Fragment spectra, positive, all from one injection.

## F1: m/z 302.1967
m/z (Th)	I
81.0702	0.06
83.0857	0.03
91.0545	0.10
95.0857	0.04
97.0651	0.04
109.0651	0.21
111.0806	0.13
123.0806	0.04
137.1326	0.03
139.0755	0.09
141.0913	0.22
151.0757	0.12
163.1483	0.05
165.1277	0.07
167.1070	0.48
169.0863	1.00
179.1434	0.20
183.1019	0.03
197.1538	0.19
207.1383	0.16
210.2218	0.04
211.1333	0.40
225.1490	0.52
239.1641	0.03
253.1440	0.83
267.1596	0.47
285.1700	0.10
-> Composition C15H28NO5+; not identified further. Retention 599 s.
Peak formulas, by exact mass: 285.1700 = C15H25O5+; 267.1596 = C15H23O4+; 253.1440 = C14H21O4+; 225.1490 = C13H21O3+; 211.1333 = C12H19O3+; 207.1383 = C13H19O2+; 197.1538 = C12H21O2+; 179.1434 = C12H19O+; 169.0863 = C9H13O3+; 167.1070 = C10H15O2+; 165.1277 = C11H17O+; 163.1483 = C12H19+; 151.0757 = C9H11O2+; 141.0913 = C8H13O2+; 139.0755 = C8H11O2+; 123.0806 = C8H11O+; 111.0806 = C7H11O+; 109.0651 = C7H9O+; 97.0651 = C6H9O+; 91.0545 = C7H7+; 81.0702 = C6H9+

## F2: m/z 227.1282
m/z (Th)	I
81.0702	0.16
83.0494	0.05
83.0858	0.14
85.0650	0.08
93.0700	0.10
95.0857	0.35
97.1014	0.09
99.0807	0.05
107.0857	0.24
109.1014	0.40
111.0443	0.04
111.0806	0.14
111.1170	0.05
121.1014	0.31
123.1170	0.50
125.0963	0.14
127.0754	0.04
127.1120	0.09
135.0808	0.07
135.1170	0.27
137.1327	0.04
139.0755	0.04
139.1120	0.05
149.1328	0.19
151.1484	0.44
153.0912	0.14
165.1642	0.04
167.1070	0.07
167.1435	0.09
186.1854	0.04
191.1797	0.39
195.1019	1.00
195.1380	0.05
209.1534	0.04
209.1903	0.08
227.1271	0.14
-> Ion C12H19O4+, likely [M+H]+ of C12H18O4; structure open. Retention 590 s.
Peak formulas, by exact mass: 227.1271 = precursor; 195.1019 = C11H15O3+; 167.1070 = C10H15O2+; 153.0912 = C9H13O2+; 149.1328 = C11H17+; 139.1120 = C9H15O+; 139.0755 = C8H11O2+; 137.1327 = C10H17+; 135.1170 = C10H15+; 135.0808 = C9H11O+; 127.1120 = C8H15O+; 125.0963 = C8H13O+; 123.1170 = C9H15+; 121.1014 = C9H13+; 111.1170 = C8H15+; 111.0806 = C7H11O+; 111.0443 = C6H7O2+; 109.1014 = C8H13+; 107.0857 = C8H11+; 99.0807 = C6H11O+; 97.1014 = C7H13+; 95.0857 = C7H11+; 93.0700 = C7H9+; 85.0650 = C5H9O+; 83.0858 = C6H11+; 83.0494 = C5H7O+; 81.0702 = C6H9+

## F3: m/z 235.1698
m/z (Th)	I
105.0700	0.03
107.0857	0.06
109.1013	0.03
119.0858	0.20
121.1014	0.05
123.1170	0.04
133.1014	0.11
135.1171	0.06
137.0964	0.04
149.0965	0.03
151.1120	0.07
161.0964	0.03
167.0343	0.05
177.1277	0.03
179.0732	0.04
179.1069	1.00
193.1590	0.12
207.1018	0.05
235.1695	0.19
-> Composition C15H23O2+; not identified further. Retention 590 s.
Peak formulas, by exact mass: 235.1695 = precursor; 193.1590 = C13H21O+; 179.1069 = C11H15O2+; 151.1120 = C10H15O+; 135.1171 = C10H15+; 133.1014 = C10H13+; 121.1014 = C9H13+; 119.0858 = C9H11+; 107.0857 = C8H11+

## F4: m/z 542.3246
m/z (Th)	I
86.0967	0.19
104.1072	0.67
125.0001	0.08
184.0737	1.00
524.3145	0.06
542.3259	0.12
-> lysophosphatidylcholine; LPC 20:5; C28H48NO7P; [M+H]+. The chain is known only by its carbons and double bonds. Retention 589 s.
Peak formulas, by exact mass: 542.3259 = precursor; 524.3145 = C28H47NO6P+; 184.0737 = C5H15NO4P+; 125.0001 = C2H6O4P+; 104.1072 = C5H14NO+; 86.0967 = C5H12N+

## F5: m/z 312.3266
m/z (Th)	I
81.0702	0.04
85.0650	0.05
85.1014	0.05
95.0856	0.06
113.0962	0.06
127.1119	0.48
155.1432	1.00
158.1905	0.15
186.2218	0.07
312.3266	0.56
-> Composition C20H42NO+; not identified further. Retention 595 s.
Peak formulas, by exact mass: 312.3266 = precursor; 186.2218 = C12H28N+; 158.1905 = C10H24N+; 155.1432 = C10H19O+; 127.1119 = C8H15O+; 113.0962 = C7H13O+; 95.0856 = C7H11+; 85.1014 = C6H13+; 85.0650 = C5H9O+

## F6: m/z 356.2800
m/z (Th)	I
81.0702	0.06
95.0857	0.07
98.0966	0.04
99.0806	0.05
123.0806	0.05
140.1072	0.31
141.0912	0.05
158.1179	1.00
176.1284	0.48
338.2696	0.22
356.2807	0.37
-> Composition C20H38NO4+; not identified further. Retention 597 s.
Peak formulas, by exact mass: 356.2807 = precursor; 338.2696 = C20H36NO3+; 176.1284 = C8H18NO3+; 158.1179 = C8H16NO2+; 141.0912 = C8H13O2+; 140.1072 = C8H14NO+; 123.0806 = C8H11O+; 99.0806 = C6H11O+; 95.0857 = C7H11+; 81.0702 = C6H9+

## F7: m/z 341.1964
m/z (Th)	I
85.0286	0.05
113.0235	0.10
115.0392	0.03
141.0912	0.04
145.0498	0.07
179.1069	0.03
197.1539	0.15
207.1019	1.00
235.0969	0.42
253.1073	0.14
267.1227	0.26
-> Ion C18H29O6+, likely [M+H]+ of C18H28O6; structure open. Retention 596 s.
Peak formulas, by exact mass: 267.1227 = C14H19O5+; 253.1073 = C13H17O5+; 207.1019 = C12H15O3+; 197.1539 = C12H21O2+; 145.0498 = C6H9O4+; 113.0235 = C5H5O3+; 85.0286 = C4H5O2+

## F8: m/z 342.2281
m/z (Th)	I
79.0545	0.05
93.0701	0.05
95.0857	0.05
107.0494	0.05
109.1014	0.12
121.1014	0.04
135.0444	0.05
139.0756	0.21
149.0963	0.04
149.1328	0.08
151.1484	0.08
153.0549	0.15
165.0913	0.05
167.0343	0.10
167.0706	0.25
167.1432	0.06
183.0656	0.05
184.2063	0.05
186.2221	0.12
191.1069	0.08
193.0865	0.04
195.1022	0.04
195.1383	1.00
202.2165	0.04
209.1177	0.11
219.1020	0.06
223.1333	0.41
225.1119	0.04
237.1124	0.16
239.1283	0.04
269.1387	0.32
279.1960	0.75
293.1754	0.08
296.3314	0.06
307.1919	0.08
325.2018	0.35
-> Ion C18H32NO5+, likely [M+NH4]+ of C18H28O5; structure open. Retention 592 s.
Peak formulas, by exact mass: 325.2018 = C18H29O5+; 307.1919 = C18H27O4+; 293.1754 = C17H25O4+; 279.1960 = C17H27O3+; 269.1387 = C14H21O5+; 239.1283 = C13H19O4+; 223.1333 = C13H19O3+; 209.1177 = C12H17O3+; 195.1383 = C12H19O2+; 186.2221 = C12H28N+; 184.2063 = C12H26N+; 183.0656 = C9H11O4+; 167.1432 = C11H19O+; 167.0706 = C9H11O3+; 167.0343 = C8H7O4+; 165.0913 = C10H13O2+; 153.0549 = C8H9O3+; 151.1484 = C11H19+; 149.1328 = C11H17+; 139.0756 = C8H11O2+; 135.0444 = C8H7O2+; 109.1014 = C8H13+; 107.0494 = C7H7O+; 95.0857 = C7H11+; 93.0701 = C7H9+; 79.0545 = C6H7+

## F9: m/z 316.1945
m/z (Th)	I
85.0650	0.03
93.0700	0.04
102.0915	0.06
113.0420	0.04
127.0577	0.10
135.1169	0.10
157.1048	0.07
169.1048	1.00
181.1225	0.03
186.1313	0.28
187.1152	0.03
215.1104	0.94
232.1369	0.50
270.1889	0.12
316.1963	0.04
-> Ion C16H30NO3S+, likely [M+H]+ of C16H29NO3S; structure open. Retention 594 s.
Peak formulas, by exact mass: 316.1963 = precursor; 270.1889 = C15H28NOS+; 232.1369 = C11H22NO2S+; 215.1104 = C11H19O2S+; 186.1313 = C10H20NS+; 169.1048 = C10H17S+; 157.1048 = C9H17S+; 135.1169 = C10H15+; 127.0577 = C7H11S+; 113.0420 = C6H9S+; 102.0915 = C5H12NO+

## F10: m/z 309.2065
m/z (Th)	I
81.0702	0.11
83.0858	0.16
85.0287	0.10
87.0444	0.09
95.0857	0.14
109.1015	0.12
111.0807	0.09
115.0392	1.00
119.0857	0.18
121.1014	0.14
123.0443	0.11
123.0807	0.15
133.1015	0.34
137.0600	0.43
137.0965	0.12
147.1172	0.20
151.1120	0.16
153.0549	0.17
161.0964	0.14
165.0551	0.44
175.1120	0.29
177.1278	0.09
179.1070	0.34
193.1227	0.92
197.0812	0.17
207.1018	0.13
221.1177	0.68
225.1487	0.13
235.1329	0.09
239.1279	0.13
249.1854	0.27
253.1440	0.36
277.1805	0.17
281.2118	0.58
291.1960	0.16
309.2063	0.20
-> Composition C18H29O4+; not identified further. Retention 592 s.
Peak formulas, by exact mass: 309.2063 = precursor; 291.1960 = C18H27O3+; 281.2118 = C17H29O3+; 277.1805 = C17H25O3+; 253.1440 = C14H21O4+; 249.1854 = C16H25O2+; 239.1279 = C13H19O4+; 235.1329 = C14H19O3+; 225.1487 = C13H21O3+; 221.1177 = C13H17O3+; 207.1018 = C12H15O3+; 197.0812 = C10H13O4+; 193.1227 = C12H17O2+; 179.1070 = C11H15O2+; 177.1278 = C12H17O+; 175.1120 = C12H15O+; 165.0551 = C9H9O3+; 161.0964 = C11H13O+; 153.0549 = C8H9O3+; 151.1120 = C10H15O+; 147.1172 = C11H15+; 137.0965 = C9H13O+; 137.0600 = C8H9O2+; 133.1015 = C10H13+; 123.0807 = C8H11O+; 123.0443 = C7H7O2+; 121.1014 = C9H13+; 119.0857 = C9H11+; 115.0392 = C5H7O3+; 111.0807 = C7H11O+; 109.1015 = C8H13+; 95.0857 = C7H11+; 87.0444 = C4H7O2+; 85.0287 = C4H5O2+; 83.0858 = C6H11+; 81.0702 = C6H9+

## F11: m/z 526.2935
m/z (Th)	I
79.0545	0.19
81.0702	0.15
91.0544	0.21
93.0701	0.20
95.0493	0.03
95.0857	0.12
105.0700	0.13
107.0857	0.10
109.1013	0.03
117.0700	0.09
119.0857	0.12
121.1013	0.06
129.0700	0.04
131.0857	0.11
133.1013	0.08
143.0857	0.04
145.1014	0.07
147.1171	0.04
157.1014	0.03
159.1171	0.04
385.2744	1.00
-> [M+H]+ of LPE 22:6, C27H44NO7P (rule-based lipid annotation). Retention 595 s.
Peak formulas, by exact mass: 385.2744 = C25H37O3+; 159.1171 = C12H15+; 145.1014 = C11H13+; 133.1013 = C10H13+; 131.0857 = C10H11+; 121.1013 = C9H13+; 119.0857 = C9H11+; 117.0700 = C9H9+; 107.0857 = C8H11+; 105.0700 = C8H9+; 95.0857 = C7H11+; 93.0701 = C7H9+; 91.0544 = C7H7+; 81.0702 = C6H9+; 79.0545 = C6H7+

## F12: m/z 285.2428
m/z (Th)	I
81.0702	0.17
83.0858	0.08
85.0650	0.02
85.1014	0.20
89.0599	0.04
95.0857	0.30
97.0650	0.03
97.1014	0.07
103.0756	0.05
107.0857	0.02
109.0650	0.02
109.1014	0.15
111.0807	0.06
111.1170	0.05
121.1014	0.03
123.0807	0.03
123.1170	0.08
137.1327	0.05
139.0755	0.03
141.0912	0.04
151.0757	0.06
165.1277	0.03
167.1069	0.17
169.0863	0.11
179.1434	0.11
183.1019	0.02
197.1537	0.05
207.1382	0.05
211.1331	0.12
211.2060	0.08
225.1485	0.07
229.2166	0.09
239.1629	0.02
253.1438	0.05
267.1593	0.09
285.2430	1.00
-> Composition C17H33O3+; not identified further. Retention 598 s.
Peak formulas, by exact mass: 285.2430 = precursor; 229.2166 = C14H29O2+; 211.2060 = C14H27O+; 197.1537 = C12H21O2+; 141.0912 = C8H13O2+; 139.0755 = C8H11O2+; 137.1327 = C10H17+; 123.1170 = C9H15+; 123.0807 = C8H11O+; 121.1014 = C9H13+; 111.1170 = C8H15+; 111.0807 = C7H11O+; 109.1014 = C8H13+; 109.0650 = C7H9O+; 107.0857 = C8H11+; 103.0756 = C5H11O2+; 97.1014 = C7H13+; 97.0650 = C6H9O+; 95.0857 = C7H11+; 85.1014 = C6H13+; 85.0650 = C5H9O+; 83.0858 = C6H11+; 81.0702 = C6H9+

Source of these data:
Source given for the study: environmental samples
Instrument: Q Exactive
Material: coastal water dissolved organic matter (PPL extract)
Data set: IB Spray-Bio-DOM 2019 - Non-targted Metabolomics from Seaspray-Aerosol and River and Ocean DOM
